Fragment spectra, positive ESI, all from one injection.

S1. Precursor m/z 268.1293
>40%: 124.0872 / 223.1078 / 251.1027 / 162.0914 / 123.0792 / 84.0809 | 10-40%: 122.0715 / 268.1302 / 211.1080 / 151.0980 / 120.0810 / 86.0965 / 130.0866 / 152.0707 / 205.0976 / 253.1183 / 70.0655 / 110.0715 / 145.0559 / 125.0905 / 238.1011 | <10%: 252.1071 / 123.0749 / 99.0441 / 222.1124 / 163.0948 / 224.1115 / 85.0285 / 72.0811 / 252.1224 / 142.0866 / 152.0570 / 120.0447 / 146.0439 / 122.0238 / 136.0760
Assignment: C12H18N3O4+; most likely C12H17N3O4 as [M+H]+. No structure assigned. Elutes at 0.5 min.

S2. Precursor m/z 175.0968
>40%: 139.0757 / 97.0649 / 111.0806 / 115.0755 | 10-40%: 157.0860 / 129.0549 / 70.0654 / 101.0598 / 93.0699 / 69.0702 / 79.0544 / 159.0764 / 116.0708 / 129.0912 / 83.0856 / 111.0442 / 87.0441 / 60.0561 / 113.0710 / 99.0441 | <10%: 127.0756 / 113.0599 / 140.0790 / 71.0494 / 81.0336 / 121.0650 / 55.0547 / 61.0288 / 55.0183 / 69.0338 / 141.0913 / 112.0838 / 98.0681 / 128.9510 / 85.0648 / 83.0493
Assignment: Formula only (level 4): C8H14O4, [M+H]+. Elutes at 0.5 min.

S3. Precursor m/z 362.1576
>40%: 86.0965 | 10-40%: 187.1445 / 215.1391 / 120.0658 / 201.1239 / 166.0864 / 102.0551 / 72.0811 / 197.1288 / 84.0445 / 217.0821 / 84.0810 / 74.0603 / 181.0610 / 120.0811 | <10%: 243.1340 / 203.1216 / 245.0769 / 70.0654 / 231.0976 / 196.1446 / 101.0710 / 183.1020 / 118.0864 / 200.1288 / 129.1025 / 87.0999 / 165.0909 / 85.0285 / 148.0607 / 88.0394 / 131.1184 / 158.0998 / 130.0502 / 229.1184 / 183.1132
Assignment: C14H24N3O8+; most likely C14H23N3O8 as [M+H]+. No structure assigned. Elutes at 0.5 min.

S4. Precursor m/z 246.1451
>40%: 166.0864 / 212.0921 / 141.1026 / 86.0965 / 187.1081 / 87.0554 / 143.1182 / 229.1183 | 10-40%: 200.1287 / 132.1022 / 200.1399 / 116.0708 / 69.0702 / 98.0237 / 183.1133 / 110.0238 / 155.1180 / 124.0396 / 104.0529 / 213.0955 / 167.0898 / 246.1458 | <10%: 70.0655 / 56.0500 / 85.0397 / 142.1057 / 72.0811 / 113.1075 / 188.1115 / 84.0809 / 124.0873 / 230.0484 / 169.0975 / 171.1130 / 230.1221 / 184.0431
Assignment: C10H20N3O4+; most likely C10H19N3O4 as [M+H]+. No structure assigned. Class: Carboxylic acids and derivatives. Elutes at 0.5 min.
Chance of each structure for C10H19N3O4 [M+H]+: Asparaginyl-Isoleucine, CCC(C)C(NC(=O)C(N)CC(N)=O)C(=O)O (0.18); Asn-Leu, CC(C)CC(NC(=O)C(N)CC(N)=O)C(=O)O (0.04); none of these (0.78)

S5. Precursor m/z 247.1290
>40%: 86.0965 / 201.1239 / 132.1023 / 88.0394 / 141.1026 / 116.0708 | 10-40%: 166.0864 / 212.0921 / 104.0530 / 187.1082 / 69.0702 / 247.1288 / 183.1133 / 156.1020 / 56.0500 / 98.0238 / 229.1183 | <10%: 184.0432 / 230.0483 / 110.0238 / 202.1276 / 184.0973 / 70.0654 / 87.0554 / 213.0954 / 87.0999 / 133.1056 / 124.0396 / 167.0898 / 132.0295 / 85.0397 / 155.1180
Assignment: C10H18N2O5, seen as [M+H]+. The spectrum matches aspartylleucine, CC(C)CC(NC(=O)C(N)CC(=O)O)C(=O)O (MSI level 2). Isomers are not excluded. Elutes at 0.6 min.

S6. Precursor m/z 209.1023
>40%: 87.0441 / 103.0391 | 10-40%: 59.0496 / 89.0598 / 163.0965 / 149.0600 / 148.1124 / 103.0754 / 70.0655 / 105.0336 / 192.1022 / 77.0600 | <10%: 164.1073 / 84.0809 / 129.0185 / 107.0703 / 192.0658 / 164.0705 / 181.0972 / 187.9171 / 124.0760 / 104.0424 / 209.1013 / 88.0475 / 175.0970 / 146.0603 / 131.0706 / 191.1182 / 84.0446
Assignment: The ion is best explained as C8H17O6+. Elutes at 0.6 min.

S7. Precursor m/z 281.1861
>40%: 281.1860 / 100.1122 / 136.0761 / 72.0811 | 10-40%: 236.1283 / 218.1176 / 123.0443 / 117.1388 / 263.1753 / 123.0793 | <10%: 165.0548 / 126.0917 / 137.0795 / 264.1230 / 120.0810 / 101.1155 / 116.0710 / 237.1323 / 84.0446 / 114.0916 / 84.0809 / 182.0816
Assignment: C15H25N2O3+; most likely C15H24N2O3 as [M+H]+. No structure assigned. Elutes at 0.6 min.

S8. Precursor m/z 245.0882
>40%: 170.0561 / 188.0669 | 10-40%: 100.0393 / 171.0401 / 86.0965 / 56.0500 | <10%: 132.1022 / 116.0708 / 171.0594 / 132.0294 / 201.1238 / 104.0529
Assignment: C8H13N4O5+; most likely C8H12N4O5 as [M+H]+. No structure assigned. Class: Carboxylic acids and derivatives. Elutes at 0.7 min.

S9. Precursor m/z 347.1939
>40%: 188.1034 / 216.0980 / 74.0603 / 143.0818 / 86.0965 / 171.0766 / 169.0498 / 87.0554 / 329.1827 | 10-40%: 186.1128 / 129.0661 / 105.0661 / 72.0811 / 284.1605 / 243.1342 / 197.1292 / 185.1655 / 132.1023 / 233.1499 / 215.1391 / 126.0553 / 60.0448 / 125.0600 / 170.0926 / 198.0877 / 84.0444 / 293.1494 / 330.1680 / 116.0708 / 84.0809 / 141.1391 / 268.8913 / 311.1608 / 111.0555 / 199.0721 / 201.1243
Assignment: C14H27N4O6+; most likely C14H26N4O6 as [M+H]+. No structure assigned. Class: Polypeptides. Elutes at 0.7 min.
Chance of each structure for C14H26N4O6 [M+H]+: Asn-Thr-Leu, CC(C)CC(NC(=O)C(NC(=O)C(N)CC(N)=O)C(C)O)C(=O)O (0.13); Asn-Thr-Ile, CCC(C)C(NC(=O)C(NC(=O)C(N)CC(N)=O)C(C)O)C(=O)O (0.06); none of these (0.81)

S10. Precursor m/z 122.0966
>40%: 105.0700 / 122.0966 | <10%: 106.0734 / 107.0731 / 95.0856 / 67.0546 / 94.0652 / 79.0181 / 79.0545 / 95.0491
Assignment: The ion is C8H12N+. Elutes at 0.7 min.

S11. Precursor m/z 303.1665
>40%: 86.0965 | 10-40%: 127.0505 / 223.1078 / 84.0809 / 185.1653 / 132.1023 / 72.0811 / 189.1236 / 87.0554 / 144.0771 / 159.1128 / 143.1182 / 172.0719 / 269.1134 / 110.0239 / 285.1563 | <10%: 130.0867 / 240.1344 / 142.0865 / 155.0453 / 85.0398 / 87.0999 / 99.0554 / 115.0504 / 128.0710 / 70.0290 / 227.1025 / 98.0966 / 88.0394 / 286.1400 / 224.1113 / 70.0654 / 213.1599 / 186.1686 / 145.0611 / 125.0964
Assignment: C12H23N4O5+; most likely C12H22N4O5 as [M+H]+. No structure assigned. Elutes at 0.8 min.
Chance of each structure for C12H22N4O5 [M+H]+: Asn-Gly-Ile, CCC(C)C(NC(=O)CNC(=O)C(N)CC(N)=O)C(=O)O (0.11); Asn-Gly-Leu, CC(C)CC(NC(=O)CNC(=O)C(N)CC(N)=O)C(=O)O (0.06); none of these (0.83)

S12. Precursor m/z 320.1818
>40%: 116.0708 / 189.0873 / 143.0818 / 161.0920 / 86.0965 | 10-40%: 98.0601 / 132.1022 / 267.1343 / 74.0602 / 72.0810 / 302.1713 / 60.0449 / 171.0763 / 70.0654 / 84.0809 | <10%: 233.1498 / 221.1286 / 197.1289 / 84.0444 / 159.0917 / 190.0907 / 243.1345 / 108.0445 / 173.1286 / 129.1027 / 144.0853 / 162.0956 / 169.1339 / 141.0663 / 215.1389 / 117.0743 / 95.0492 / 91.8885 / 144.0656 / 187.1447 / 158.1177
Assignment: C13H26N3O6+; most likely C13H25N3O6 as [M+H]+. No structure assigned. Class: Carboxylic acids and derivatives. Elutes at 0.8 min.
Chance of each structure for C13H25N3O6 [M+H]+: Ser-Thr-Ile, CCC(C)C(NC(=O)C(NC(=O)C(N)CO)C(C)O)C(=O)O (0.11); Ser-Thr-Leu, CC(C)CC(NC(=O)C(NC(=O)C(N)CO)C(C)O)C(=O)O (0.09); none of these (0.80)

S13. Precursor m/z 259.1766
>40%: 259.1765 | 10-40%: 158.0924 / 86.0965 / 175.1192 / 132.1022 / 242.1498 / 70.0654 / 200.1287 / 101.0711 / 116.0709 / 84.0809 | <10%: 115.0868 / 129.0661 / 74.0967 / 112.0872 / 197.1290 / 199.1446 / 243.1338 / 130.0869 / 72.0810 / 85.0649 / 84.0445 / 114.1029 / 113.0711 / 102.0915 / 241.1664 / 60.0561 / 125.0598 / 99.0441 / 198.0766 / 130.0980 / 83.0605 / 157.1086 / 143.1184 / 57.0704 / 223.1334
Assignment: Level 3: C11H22N4O3 | [M+H]+ | Arg-C5:0 or isomer | CCCCC(=O)NC(CCCNC(=N)N)C(=O)O. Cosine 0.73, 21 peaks. Elutes at 0.8 min.

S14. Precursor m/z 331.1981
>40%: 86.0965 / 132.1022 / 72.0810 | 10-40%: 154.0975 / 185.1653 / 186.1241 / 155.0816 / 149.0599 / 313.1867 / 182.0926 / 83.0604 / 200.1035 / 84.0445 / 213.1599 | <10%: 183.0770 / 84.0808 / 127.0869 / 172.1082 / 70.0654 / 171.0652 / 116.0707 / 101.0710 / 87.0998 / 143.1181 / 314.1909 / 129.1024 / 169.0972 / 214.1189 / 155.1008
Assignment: C14H27N4O5+; most likely C14H26N4O5 as [M+H]+. No structure assigned. Elutes at 0.9 min.

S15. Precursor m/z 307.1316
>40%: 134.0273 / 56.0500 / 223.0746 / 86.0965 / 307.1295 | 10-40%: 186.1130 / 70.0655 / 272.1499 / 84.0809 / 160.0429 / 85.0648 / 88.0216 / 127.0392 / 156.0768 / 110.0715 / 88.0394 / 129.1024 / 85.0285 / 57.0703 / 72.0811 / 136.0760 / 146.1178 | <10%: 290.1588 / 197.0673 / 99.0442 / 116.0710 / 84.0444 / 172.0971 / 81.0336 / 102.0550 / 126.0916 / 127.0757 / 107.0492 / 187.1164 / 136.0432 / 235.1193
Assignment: C12H22N2O5S, [M+H]+: CCCCC(=O)NC(CCSCC(N)C(=O)O)C(=O)O or an isomer (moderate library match). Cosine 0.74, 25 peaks. Elutes at 0.9 min.

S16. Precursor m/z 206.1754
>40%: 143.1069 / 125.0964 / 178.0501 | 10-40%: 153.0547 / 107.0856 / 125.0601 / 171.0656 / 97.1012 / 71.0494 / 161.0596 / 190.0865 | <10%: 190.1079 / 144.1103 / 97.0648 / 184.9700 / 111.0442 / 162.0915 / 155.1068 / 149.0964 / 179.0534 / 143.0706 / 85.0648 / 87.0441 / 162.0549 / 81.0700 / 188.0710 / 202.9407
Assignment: C10H24NO3+; most likely C10H20O3 as [M+NH4]+. No structure assigned. Elutes at 0.9 min.

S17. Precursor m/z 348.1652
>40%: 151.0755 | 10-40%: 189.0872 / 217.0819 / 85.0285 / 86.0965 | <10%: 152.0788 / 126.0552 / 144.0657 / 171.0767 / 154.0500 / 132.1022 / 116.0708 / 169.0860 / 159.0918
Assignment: C15H26NO8+; most likely C15H22O8 as [M+NH4]+. No structure assigned. Elutes at 1.0 min.

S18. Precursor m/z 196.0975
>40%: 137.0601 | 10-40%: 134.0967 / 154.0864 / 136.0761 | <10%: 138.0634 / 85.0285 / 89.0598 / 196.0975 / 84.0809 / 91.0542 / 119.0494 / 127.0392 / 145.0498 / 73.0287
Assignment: Formula C10H13NO3, ion [M+H]+. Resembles N-Acetyldopamine (CC(=O)NCCc1ccc(O)c(O)c1) but not peak for peak; possibly an isomer. Compound class: Benzenoids > Phenols. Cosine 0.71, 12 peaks. Elutes at 1.1 min.

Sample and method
Sample origin: Homo sapiens
Instrument: Q Exactive
Study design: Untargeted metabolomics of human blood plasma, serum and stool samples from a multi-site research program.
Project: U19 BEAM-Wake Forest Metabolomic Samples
Tags: Serum, Plasma, Fecal
Repository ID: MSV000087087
